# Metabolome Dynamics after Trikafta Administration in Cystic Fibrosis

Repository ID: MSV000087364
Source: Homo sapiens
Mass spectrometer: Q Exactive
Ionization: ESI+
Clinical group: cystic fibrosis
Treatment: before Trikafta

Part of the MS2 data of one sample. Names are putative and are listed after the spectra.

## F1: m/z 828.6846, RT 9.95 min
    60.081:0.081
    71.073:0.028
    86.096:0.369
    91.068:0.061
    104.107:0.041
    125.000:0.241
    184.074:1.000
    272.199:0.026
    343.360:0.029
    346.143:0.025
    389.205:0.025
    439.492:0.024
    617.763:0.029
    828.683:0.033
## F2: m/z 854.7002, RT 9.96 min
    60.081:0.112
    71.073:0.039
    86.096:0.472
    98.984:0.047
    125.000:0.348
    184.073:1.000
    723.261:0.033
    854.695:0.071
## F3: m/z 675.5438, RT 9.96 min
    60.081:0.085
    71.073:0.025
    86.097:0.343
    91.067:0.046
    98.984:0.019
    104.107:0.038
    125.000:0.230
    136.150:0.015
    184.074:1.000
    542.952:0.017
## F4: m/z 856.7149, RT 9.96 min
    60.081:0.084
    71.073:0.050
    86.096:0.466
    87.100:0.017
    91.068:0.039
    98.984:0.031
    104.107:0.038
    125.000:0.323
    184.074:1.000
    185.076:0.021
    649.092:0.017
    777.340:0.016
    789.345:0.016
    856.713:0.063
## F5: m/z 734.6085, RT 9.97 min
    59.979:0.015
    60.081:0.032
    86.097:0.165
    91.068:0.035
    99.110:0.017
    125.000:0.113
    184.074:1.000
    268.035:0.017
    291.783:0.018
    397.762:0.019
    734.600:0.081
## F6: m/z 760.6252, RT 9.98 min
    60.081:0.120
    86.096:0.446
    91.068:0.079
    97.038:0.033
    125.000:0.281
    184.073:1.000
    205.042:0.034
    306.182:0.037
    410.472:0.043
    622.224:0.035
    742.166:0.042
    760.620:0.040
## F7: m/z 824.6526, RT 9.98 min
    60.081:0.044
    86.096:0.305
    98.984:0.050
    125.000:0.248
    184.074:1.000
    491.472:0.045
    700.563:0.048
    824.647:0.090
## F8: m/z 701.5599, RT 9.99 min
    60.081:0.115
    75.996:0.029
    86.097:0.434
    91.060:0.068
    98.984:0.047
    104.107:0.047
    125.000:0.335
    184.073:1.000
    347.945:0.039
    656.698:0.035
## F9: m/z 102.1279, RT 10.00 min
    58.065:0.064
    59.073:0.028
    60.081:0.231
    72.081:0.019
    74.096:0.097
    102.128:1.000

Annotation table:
F1 (828.6846): Level 3: PC O-40:2 | C48H94NO7P | [M+H]+. Sum composition; the individual chains are not resolved.
Peak formulas, by exact mass: 60.081: C3H10N+; 86.096: C5H12N+; 104.107: C5H14NO+; 125.000: C2H6O4P+; 184.074: C5H15NO4P+; 828.683: C48H95NO7P+ precursor
F2 (854.7002): Level 3: PC O-42:3 | C50H96NO7P | [M+H]+. Sum composition; the individual chains are not resolved.
Peak formulas, by exact mass: 60.081: C3H10N+; 86.096: C5H12N+; 98.984: H4O4P+; 125.000: C2H6O4P+; 184.073: C5H15NO4P+; 854.695: C50H97NO7P+ precursor
F3 (675.5438): Fragments are those of a sphingomyelin. Mass fits SM 32:1;O2, C37H75N2O6P, as [M+H]+.
Peak formulas, by exact mass: 60.081: C3H10N+; 86.097: C5H12N+; 125.000: C2H6O4P+; 184.074: C5H15NO4P+
F4 (856.7149): Lipid: PC O-42:2 (C50H98NO7P, [M+H]+).
Peak formulas, by exact mass: 60.081: C3H10N+; 86.096: C5H12N+; 125.000: C2H6O4P+; 184.074: C5H15NO4P+; 856.713: C50H99NO7P+ precursor
F5 (734.6085): [M+H]+ of PC O-33:0, C41H84NO7P (rule-based lipid annotation). Sum composition; the individual chains are not resolved.
Peak formulas, by exact mass: 86.097: C5H12N+; 125.000: C2H6O4P+; 184.074: C5H15NO4P+; 734.600: C41H85NO7P+ precursor
F6 (760.6252): Lipid: PC O-35:1 (C43H86NO7P, [M+H]+). Only the total of carbons and double bonds is known.
Peak formulas, by exact mass: 60.081: C3H10N+; 86.096: C5H12N+; 125.000: C2H6O4P+; 184.073: C5H15NO4P+; 410.472: C28H60N+; 760.620: C43H87NO7P+ precursor
F7 (824.6526): Lipid: PC O-40:4 (C48H90NO7P, [M+H]+).
Peak formulas, by exact mass: 60.081: C3H10N+; 86.096: C5H12N+; 98.984: H4O4P+; 125.000: C2H6O4P+; 184.074: C5H15NO4P+; 700.563: C40H79NO6P+; 824.647: C48H91NO7P+ precursor
F8 (701.5599): Level 3: SM 34:2;O2 | C39H77N2O6P | [M+H]+. Sum composition; the individual chains are not resolved.
Peak formulas, by exact mass: 60.081: C3H10N+; 86.097: C5H12N+; 98.984: H4O4P+; 104.107: C5H14NO+; 125.000: C2H6O4P+; 184.073: C5H15NO4P+
F9 (102.1279): Ion formula C6H16N+; adduct and structure open. Likely class: Organonitrogen compounds.
Peak formulas, by exact mass: 58.065: C3H8N+ loss of C3H8; 60.081: C3H10N+ loss of C3H6; 72.081: C4H10N+ loss of C2H6; 74.096: C4H12N+ loss of C2H4; 102.128: C6H16N+ precursor
